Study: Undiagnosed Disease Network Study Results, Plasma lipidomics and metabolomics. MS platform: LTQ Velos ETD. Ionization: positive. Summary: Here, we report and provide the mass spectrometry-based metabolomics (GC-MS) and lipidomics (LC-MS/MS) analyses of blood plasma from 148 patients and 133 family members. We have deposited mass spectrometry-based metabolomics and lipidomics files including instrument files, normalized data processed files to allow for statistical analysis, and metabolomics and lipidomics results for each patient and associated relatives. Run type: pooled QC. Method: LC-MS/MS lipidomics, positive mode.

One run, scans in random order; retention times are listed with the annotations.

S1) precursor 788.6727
(491.4077,100.0) <C31H55O4+>
(184.0729,97.2)
(599.5012,44.1) <C39H67O4+>
(493.4234,42.4) <C31H57O4+>
(489.3927,32.8) <C31H53O4+>
(95.0851,24.1) <C7H11+>
(135.1166,19.9) <C10H15+>
(517.4233,19.1) <C33H57O4+>
(109.1008,16.1) <C8H13+>
(263.2363,15.8) <C18H31O+>
(121.1008,14.2) <C9H13+>
(571.4710,14.1) <C37H63O4+>
(601.5175,14.0) <C39H69O4+>
(155.1427,13.7) <C10H19O+>
(573.4852,12.2) <C37H65O4+>
(261.2206,10.7) <C18H29O+>
(545.4549,9.8) <C35H61O4+>
(123.1164,9.3) <C9H15+>
(93.0694,8.3) <C7H9+>
(107.0851,8.0) <C8H11+>
(149.1321,8.0) <C11H17+>
(137.1322,7.8) <C10H17+>
(163.1478,7.3) <C12H19+>
(185.0766,7.2)
(543.4368,7.0)
(519.4391,6.5) <C33H59O4+>
(265.2519,6.4) <C18H33O+>
(161.1320,6.0) <C12H17+>
Level 3: TG 46:4 | C49H86O6 | [M+NH4]+. RT 1524 s.

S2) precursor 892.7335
(597.4861,100.0) <C39H65O4+>
(598.4904,48.6)
(595.4713,43.7) <C39H63O4+>
(121.1009,39.0) <C9H13+>
(95.0851,37.1) <C7H11+>
(261.2209,31.9) <C18H29O+>
(135.1167,30.3) <C10H15+>
(93.0695,27.8) <C7H9+>
(109.1008,23.5) <C8H13+>
(107.0852,23.1) <C8H11+>
(596.4741,20.8)
(133.1010,19.5) <C10H13+>
(149.1322,19.3) <C11H17+>
(161.1322,16.5) <C12H17+>
(147.1166,16.0) <C11H15+>
(119.0853,15.9) <C9H11+>
(263.2366,15.2) <C18H31O+>
(91.0538,13.5) <C7H7+>
(123.1166,13.5) <C9H15+>
(105.0695,13.4) <C8H9+>
(159.1166,11.0) <C12H15+>
(131.0853,11.0) <C10H11+>
(173.1323,10.9) <C13H17+>
(163.1478,10.5) <C12H19+>
(175.1478,10.2) <C13H19+>
(145.1010,9.7) <C11H13+>
(335.2573,8.4) <C21H35O3+>
(243.2103,7.6) <C18H27+>
Lipid: TG 54:8 (C57H94O6, [M+NH4]+). Sum composition; the individual chains are not resolved. RT 1548 s.

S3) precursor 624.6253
(606.6165,100.0) <C40H80NO2+ loss of H2O>
(284.2941,31.8) <C18H38NO+>
(266.2838,15.7) <C18H36N+>
(340.3567,15.3) <C22H46NO+>
(302.3046,7.4) <C18H40NO2+>
(588.6065,6.9) <C40H78NO+ loss of 2 H2O>
(256.2630,5.2) <C16H34NO+>
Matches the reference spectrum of Cer 40:0;O2: C40H81NO3, ion [M+H]+. Class: ceramide. RT 1477 s.

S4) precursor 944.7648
(599.5024,100.0) <C39H67O4+>
(337.2735,94.3) <C21H37O3+>
(95.0851,89.8) <C7H11+>
(91.0538,75.3) <C7H7+>
(119.0854,72.3) <C9H11+>
(133.1011,69.5) <C10H13+>
(203.1793,68.1) <C15H23+>
(121.1010,59.8) <C9H13+>
(105.0696,57.0) <C8H9+>
(647.5023,54.7) <C43H67O4+>
(109.1009,53.3) <C8H13+>
(623.5030,52.5) <C41H67O4+>
(93.0695,52.2) <C7H9+>
(600.5065,50.9)
(131.0854,49.3) <C10H11+>
(147.1167,42.5) <C11H15+>
(107.0853,42.5) <C8H11+>
(263.2367,41.3) <C18H31O+>
(135.1167,39.7) <C10H15+>
(161.1323,35.5) <C12H17+>
(117.0697,34.6) <C9H9+>
(624.5061,34.2)
(123.1167,33.7) <C9H15+>
(145.1010,33.1) <C11H13+>
(648.5062,32.5)
(175.1479,32.1) <C13H19+>
(269.2259,29.1) <C20H29+>
(171.1166,27.2) <C13H15+>
Level 3: TG 58:10 | C61H98O6 | [M+NH4]+. Sum composition; the individual chains are not resolved. RT 1579 s.

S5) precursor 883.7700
(883.7706,100.0) <precursor>
(605.5497,13.2) <C39H73O4+>
(599.5002,12.7) <C37H68NaO4+>
(577.5182,12.6) <C37H69O4+>
(627.5312,12.5) <C39H72NaO4+>
(579.5335,12.2) <C37H71O4+>
(601.5161,10.1)
(606.5528,4.2)
(580.5377,4.2)
(578.5220,4.0)
(628.5348,4.0)
(600.5036,3.9)
(602.5198,3.1)
(95.0852,2.0) <C7H11+>
(265.2522,1.7) <C18H33O+>
(109.1009,1.5) <C8H13+>
(239.2367,1.2) <C16H31O+>
(97.1008,1.0) <C7H13+>
(123.1168,1.0) <C9H15+>
(267.2679,0.8) <C18H35O+>
(111.1166,0.7) <C8H15+>
(135.1168,0.6) <C10H15+>
(121.1010,0.5) <C9H13+>
Likely formula C55H104O6 ([M+Na]+, ion C55H104NaO6+). Class: Glycerolipids. (p = 0.99). RT 1713 s.

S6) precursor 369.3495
(369.3510,100.0) <precursor>
(161.1322,13.6) <C12H17+>
(147.1166,11.7) <C11H15+>
(135.1167,9.8) <C10H15+>
(175.1478,6.9) <C13H19+>
(149.1322,6.2) <C11H17+>
(243.2103,6.0) <C18H27+>
(109.1009,5.5) <C8H13+>
(259.2417,5.5) <C19H31+>
(215.1791,5.4) <C16H23+>
(189.1636,5.1) <C14H21+>
(233.2261,4.6) <C17H29+>
(257.2260,4.6) <C19H29+>
(203.1792,4.4) <C15H23+>
(95.0851,4.1) <C7H11+>
(287.2727,4.1) <C21H35+ loss of C6H10>
(123.1167,3.5) <C9H15+>
(163.1479,3.4) <C12H19+>
(273.2572,3.4) <C20H33+ loss of C7H12>
(121.1009,2.9) <C9H13+>
(229.1947,2.9) <C17H25+>
(219.2106,2.7) <C16H27+>
(201.1637,2.6) <C15H21+>
(217.1948,2.4) <C16H25+>
(205.1949,2.4) <C15H25+>
(247.2417,2.3) <C18H31+>
(111.1166,2.0) <C8H15+>
(133.1010,1.9) <C10H13+>
Ion formula C27H45+; adduct and structure open. Class: Steroids and steroid derivatives. (p = 1.00). RT 1503 s.

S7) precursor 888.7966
(590.5210,100.0)
(589.5180,86.6) <C38H69O4+>
(591.5333,80.9) <C38H71O4+>
(592.5370,80.0)
(602.5211,67.3)
(601.5180,60.7) <C39H69O4+>
(95.0850,44.8) <C7H11+>
(109.1008,38.6) <C8H13+>
(265.2517,25.6) <C18H33O+>
(121.1007,21.6) <C9H13+>
(263.2361,21.5) <C18H31O+>
(135.1165,21.3) <C10H15+>
(123.1165,20.5) <C9H15+>
(604.5367,19.5)
(616.5367,17.9)
(97.1007,16.6) <C7H13+>
(603.5327,16.3) <C39H71O4+>
(615.5340,14.6) <C40H71O4+>
(149.1321,12.7) <C11H17+>
(137.1323,11.4) <C10H17+>
(576.5054,10.4)
(253.2517,10.2) <C17H33O+>
(266.2551,10.0)
(575.5046,9.3)
(111.1165,9.0) <C8H15+>
(93.0695,8.7) <C7H9+>
(247.2406,8.4) <C18H31+>
(588.5064,7.9)
Lipid: TG 53:3 (C56H102O6, [M+NH4]+). RT 1671 s.

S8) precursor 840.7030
(521.4554,100.0) <C33H61O4+>
(573.4860,67.3) <C37H65O4+>
(95.0851,65.6) <C7H11+>
(121.1008,58.1) <C9H13+>
(109.1008,47.2) <C8H13+>
(543.4396,45.2) <C35H59O4+>
(519.4395,41.2) <C33H59O4+>
(135.1166,41.1) <C10H15+>
(575.5016,38.5) <C37H67O4+>
(601.5175,30.2) <C39H69O4+>
(569.4554,30.0) <C37H61O4+>
(123.1166,30.0) <C9H15+>
(93.0694,29.1) <C7H9+>
(545.4547,29.0) <C35H61O4+>
(107.0852,28.5) <C8H11+>
(133.1009,28.4) <C10H13+>
(119.0852,28.3) <C9H11+>
(91.0537,28.1) <C7H7+>
(567.4384,27.3) <C37H59O4+>
(131.0852,26.5) <C10H11+>
(149.1322,25.4) <C11H17+>
(599.5009,24.9) <C39H67O4+>
(339.2882,24.0) <C21H39O3+>
(311.2570,23.2) <C19H35O3+>
(201.1636,22.6) <C15H21+>
(163.1477,22.5) <C12H19+>
(97.1007,21.9) <C7H13+>
(541.4242,21.8) <C35H57O4+>
Level 3: TG 50:6 | C53H90O6 | [M+NH4]+. Only the total of carbons and double bonds is known. RT 1558 s.

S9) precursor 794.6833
(264.2680,100.0) <C18H34N+>
(252.2683,13.4) <C17H34N+>
(282.2787,13.0) <C18H36NO+>
(265.2713,12.1)
(616.6385,4.5) <C42H82NO+>
Likely formula C48H93NO8 ([M+H-H2O]+, ion C48H92NO7+). (p = 0.99). RT 1454 s.

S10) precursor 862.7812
(589.5176,100.0) <C38H69O4+>
(563.5021,94.4) <C36H67O4+>
(565.5173,65.7) <C36H69O4+>
(575.5020,55.2) <C37H67O4+>
(577.5171,48.8) <C37H69O4+>
(603.5332,28.9) <C39H71O4+>
(95.0850,27.0) <C7H11+>
(109.1008,20.2) <C8H13+>
(265.2518,14.6) <C18H33O+>
(123.1165,13.7) <C9H15+>
(591.5327,11.9) <C38H71O4+>
(121.1008,11.5) <C9H13+>
(135.1165,11.5) <C10H15+>
(239.2360,10.9) <C16H31O+>
(97.1007,10.8) <C7H13+>
(561.4875,10.0) <C36H65O4+>
(263.2364,8.8) <C18H31O+>
(137.1321,7.8) <C10H17+>
(313.2727,7.4) <C19H37O3+>
(149.1320,6.8) <C11H17+>
(111.1164,6.7) <C8H15+>
(339.2884,6.7) <C21H39O3+>
(251.2363,6.7) <C17H31O+>
(247.2416,5.5) <C18H31+>
(151.1478,5.2) <C11H19+>
(253.2519,5.2) <C17H33O+>
(549.4879,4.2) <C35H65O4+>
(93.0693,4.1) <C7H9+>
Level 3: TG 51:2 | C54H100O6 | [M+NH4]+. RT 1672 s.

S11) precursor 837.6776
(654.6148,100.0)
(778.6069,44.7) <C44H86NNaO6P+ loss of C3H9N>
(655.6185,29.8)
(779.6118,14.8)
(146.9816,13.9) <C2H5NaO4P+>
(837.6813,3.8) <precursor>
Likely formula C47H95N2O6P ([M+Na]+, ion C47H95N2NaO6P+). (p = 0.99). RT 1447 s.

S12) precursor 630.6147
(262.2526,100.0) <C18H32N+>
(264.2679,26.7) <C18H34N+>
(280.2630,23.3) <C18H34NO+>
(250.2529,13.9) <C17H32N+>
(263.2560,12.3)
(282.2787,6.2) <C18H36NO+>
(252.2683,3.5)
(265.2713,3.2)
Ion formula C42H80NO2+; adduct and structure open. Class: Fatty Acyls. (p = 1.00). RT 1462 s.

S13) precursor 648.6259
(264.2678,100.0) <C18H34N+>
(648.6253,62.9) <precursor>
(282.2785,38.0) <C18H36NO+>
(300.2886,32.3) <C18H38NO2+>
(252.2679,17.6) <C17H34N+>
(630.6104,17.1)
(280.2620,11.9) <C18H34NO+>
(262.2528,8.3) <C18H32N+>
(298.2729,8.3) <C18H36NO2+>
(443.1887,3.7)
(190.1550,3.3)
Level 3: Cer 18:1;O2/24:1 | C42H81NO3 | [M+H]+. RT 1458 s.

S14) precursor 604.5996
(264.2679,100.0) <C18H34N+>
(282.2787,22.6) <C18H36NO+>
(252.2683,14.0) <C17H34N+>
(265.2713,12.6)
(236.2371,10.3) <C16H30N+>
(250.2529,3.3)
Head-group and chain ions give ceramide: Cer 18:1;O2/22:0, C40H79NO3, [M+H-H2O]+. Double-bond positions are not determined. RT 1457 s.

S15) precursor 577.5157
(577.5171,100.0) <precursor>
(95.0851,64.0) <C7H11+>
(109.1008,46.3) <C8H13+>
(135.1166,27.8) <C10H15+>
(97.1007,27.4) <C7H13+>
(121.1008,25.6) <C9H13+>
(265.2518,24.7) <C18H33O+>
(123.1165,22.9) <C9H15+>
(239.2363,15.3) <C16H31O+>
(111.1165,13.5) <C8H15+>
(149.1321,13.2) <C11H17+>
(247.2415,12.4) <C18H31+>
(137.1322,10.0) <C10H17+>
(93.0694,7.8) <C7H9+>
(107.0851,7.4) <C8H11+>
(151.1478,7.4) <C11H19+>
(165.1633,6.4) <C12H21+>
(163.1477,4.9) <C12H19+>
(221.2259,3.6) <C16H29+>
(125.1321,3.5) <C9H17+>
(111.0801,3.4) <C7H11O+>
(153.1271,3.1) <C10H17O+>
(139.1115,3.0) <C9H15O+>
(266.2554,2.7)
(96.0883,2.6)
(179.1790,2.3)
(99.0799,2.2)
(177.1634,2.2)
Ion formula C37H69O4+; adduct and structure open. Class: Glycerolipids. (p = 1.00). RT 1710 s.

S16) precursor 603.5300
(603.5308,100.0) <precursor>
(95.0853,20.4) <C7H11+>
(265.2526,19.5) <C18H33O+>
(109.1011,14.3) <C8H13+>
(135.1169,13.1) <C10H15+>
(121.1011,12.8) <C9H13+>
(97.1009,8.8) <C7H13+>
(123.1168,8.7) <C9H15+>
(149.1325,8.4) <C11H17+>
(263.2372,8.2)
(247.2422,7.8) <C18H31+>
(266.2560,6.9)
(264.2405,5.5)
(111.1167,5.1) <C8H15+>
(137.1326,5.0) <C10H17+>
(163.1481,4.3) <C12H19+>
(107.0854,4.2) <C8H11+>
(93.0696,3.9) <C7H9+>
(96.0886,2.9)
(165.1637,2.9) <C12H21+>
(546.4965,2.7)
(136.1203,2.7)
(248.2454,2.5)
(245.2266,2.5) <C18H29+>
(110.1044,2.4)
(153.1273,2.3) <C10H17O+>
(601.5227,2.2)
(122.1044,2.2)
Ion formula C39H71O4+; adduct and structure open. Class: Glycerolipids. (p = 1.00). RT 1657 s.

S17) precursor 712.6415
(439.3773,100.0) <C27H51O4+>
(467.4082,43.8) <C29H55O4+>
(523.4705,29.6) <C33H63O4+>
(495.4397,28.6) <C31H59O4+>
(551.5018,27.9) <C35H67O4+>
(95.0851,18.2) <C7H11+>
(109.1008,14.5) <C8H13+>
(239.2364,11.6) <C16H31O+>
(440.3809,11.5)
(155.1428,8.7) <C10H19O+>
(127.1115,8.6) <C8H15O+>
(211.2054,7.2) <C14H27O+>
(123.1166,7.2) <C9H15+>
(411.3458,6.6) <C25H47O4+>
(183.1739,5.8) <C12H23O+>
(468.4112,5.7)
(137.1322,5.6) <C10H17+>
(97.1007,4.5) <C7H13+>
(552.5057,4.4)
(524.4744,4.3)
(496.4424,3.8)
Level 3: TG 40:0 | C43H82O6 | [M+NH4]+. RT 1549 s.

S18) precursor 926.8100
(628.5361,100.0)
(629.5444,76.8)
(627.5325,73.8) <C41H71O4+>
(95.0850,64.5) <C7H11+>
(630.5522,53.3)
(121.1008,47.9) <C9H13+>
(109.1007,41.0) <C8H13+>
(603.5313,39.8) <C39H71O4+>
(910.7892,38.9)
(135.1165,35.7) <C10H15+>
(604.5367,35.0)
(602.5213,32.2)
(289.2520,31.8) <C20H33O+>
(265.2519,29.6) <C18H33O+>
(601.5159,29.4) <C39H69O4+>
(631.5555,27.0)
(123.1165,26.5) <C9H15+>
(93.0694,23.6) <C7H9+>
(600.5056,21.2)
(149.1320,20.7) <C11H17+>
(339.2885,20.4) <C21H39O3+>
(97.1008,19.9) <C7H13+>
(107.0852,19.9) <C8H11+>
(599.5007,16.4) <C39H67O4+>
(163.1477,16.3) <C12H19+>
(605.5389,15.5)
(572.5108,14.8)
(554.5012,14.1)
Lipid: TG 56:5 (C59H104O6, [M+NH4]+). RT 1656 s.

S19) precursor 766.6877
(493.4235,100.0) <C31H57O4+>
(467.4081,73.3) <C29H55O4+>
(577.5170,41.4) <C37H69O4+>
(521.4551,35.6) <C33H61O4+>
(95.0850,27.4) <C7H11+>
(495.4396,26.7) <C31H59O4+>
(549.4860,26.4) <C35H65O4+>
(109.1007,18.1) <C8H13+>
(551.5015,17.1) <C35H67O4+>
(523.4702,14.6) <C33H63O4+>
(239.2362,13.0) <C16H31O+>
(155.1427,11.7) <C10H19O+>
(465.3929,11.3) <C29H53O4+>
(123.1165,9.7) <C9H15+>
(265.2517,9.4) <C18H33O+>
(97.1007,9.3) <C7H13+>
(121.1008,8.8) <C9H13+>
(135.1165,8.7) <C10H15+>
(137.1321,8.3) <C10H17+>
(313.2726,8.0) <C19H37O3+>
(211.2054,5.7) <C14H27O+>
(605.5494,5.7) <C39H73O4+>
(111.1165,5.1) <C8H15+>
(183.1738,4.8) <C12H23O+>
(163.1477,4.5) <C12H19+>
(149.1321,4.0)
(247.2416,3.9)
(237.2209,3.6)
Lipid: TG 44:1 (C47H88O6, [M+NH4]+). RT 1592 s.

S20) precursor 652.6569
(634.6479,100.0) <C42H84NO2+ loss of H2O>
(284.2943,37.9) <C18H38NO+>
(635.6526,20.7)
(266.2840,18.8) <C18H36N+>
(368.3882,18.4) <C24H50NO+>
(302.3047,8.3) <C18H40NO2+>
(616.6387,6.7) <C42H82NO+ loss of 2 H2O>
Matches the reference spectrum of Cer 42:0;O2: C42H85NO3, ion [M+H]+. RT 1522 s.

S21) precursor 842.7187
(545.4550,100.0) <C35H61O4+>
(546.4586,77.4)
(547.4709,64.6) <C35H63O4+>
(95.0851,60.6) <C7H11+>
(572.4742,60.4)
(571.4717,56.5) <C37H63O4+>
(121.1009,53.1) <C9H13+>
(109.1009,52.2) <C8H13+>
(135.1167,51.3) <C10H15+>
(826.6988,51.3)
(548.4739,51.0)
(261.2210,45.3) <C18H29O+>
(600.5060,43.7)
(599.5016,41.1) <C39H67O4+>
(123.1165,30.9) <C9H15+>
(598.4903,30.2)
(149.1321,27.3) <C11H17+>
(93.0695,24.5) <C7H9+>
(263.2370,24.5) <C18H31O+>
(107.0852,24.0) <C8H11+>
(137.1323,20.3) <C10H17+>
(597.4852,20.1) <C39H65O4+>
(262.2238,19.0)
(97.1007,18.5) <C7H13+>
(237.2214,18.0) <C16H29O+>
(543.4343,16.2)
(133.1011,14.9) <C10H13+>
(574.4882,14.6)
triacylglycerol; TG 50:5; C53H92O6; [M+NH4]+. RT 1565 s.

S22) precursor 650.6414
(264.2679,100.0) <C18H34N+>
(282.2788,30.1) <C18H36NO+>
(300.2898,16.7)
(252.2689,14.1)
(650.6428,8.6) <precursor>
(632.6299,5.1)
(499.3006,3.9)
(559.4892,3.7)
(154.9853,3.3)
(278.8435,3.2)
(586.3359,3.2)
Level 3: Cer 18:1;O2/24:0 | C42H83NO3 | [M+H]+. RT 1507 s.
